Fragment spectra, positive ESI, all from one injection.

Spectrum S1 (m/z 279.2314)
pk 81.071 32 C6H9+ | pk 91.055 28 C7H7+ | pk 95.085 100 C7H11+ | pk 105.071 31 C8H9+ | pk 107.085 39 C8H11+ | pk 109.101 67 C8H13+ | pk 123.117 33 C9H15+ | pk 149.022 43 | pk 191.088 25 | pk 233.131 23
Assignment: Ion formula C18H31O2+; adduct and structure open. Elutes at 460 s.

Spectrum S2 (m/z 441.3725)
pk 107.086 45 C8H11+ | pk 121.100 54 | pk 135.118 57 C10H15+ | pk 149.094 51 | pk 161.132 50 C12H17+ | pk 163.148 100 C12H19+ | pk 177.164 66 C13H21+ | pk 201.164 46 C15H21+ | pk 215.179 56 C16H23+ | pk 229.191 56
Assignment: Ion formula C30H49O2+; adduct and structure open. Class: Prenol lipids. Elutes at 440 s.

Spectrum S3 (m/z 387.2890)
pk 95.087 53 C7H11+ | pk 133.101 55 C10H13+ | pk 147.117 61 C11H15+ | pk 157.099 55 | pk 165.090 100 C10H13O2+ | pk 187.147 66 C14H19+ | pk 213.165 74 C16H21+ | pk 267.211 49 C20H27+ | pk 337.252 93 C24H33O+ | pk 355.260 58 C24H35O2+
Assignment: Ion formula C25H39O3+; adduct and structure open. Class: Steroids and steroid derivatives. Elutes at 423 s.

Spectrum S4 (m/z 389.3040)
pk 105.070 40 C8H9+ | pk 107.086 44 C8H11+ | pk 133.101 60 C10H13+ | pk 135.116 60 C10H15+ | pk 147.116 78 C11H15+ | pk 161.132 70 C12H17+ | pk 175.148 41 C13H19+ | pk 187.148 43 C14H19+ | pk 215.179 55 C16H23+ | pk 371.294 100 C25H39O2+
Assignment: Ion formula C25H41O3+; adduct and structure open. Class: Steroids and steroid derivatives. Elutes at 419 s.
Ranked candidates for C25H42O4 [M+H-H2O]+: Methyl Deoxycholate, COC(=O)CCC(C)C1CCC2C3CCC4CC(O)CCC4(C)C3CC(O)C12C 23%; COC1CCC2(C)C(CCC3C2CC(O)C2(C)C(C(C)CCC(=O)O)CCC32)C1 3%; something else 74%

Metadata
Organism or sample type: Mus musculus
MS platform: maXis
Study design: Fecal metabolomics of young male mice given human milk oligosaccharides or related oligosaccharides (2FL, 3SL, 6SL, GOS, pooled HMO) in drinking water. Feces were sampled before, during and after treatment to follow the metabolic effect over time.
Material: feces
Time: day after treatment: d17
Treatment: drinking water only (control)
Treatment stage: Post-treatment
Method: C18 reverse phase, positive ESI LC-MS/MS
Keywords: Metabolomics
Accession: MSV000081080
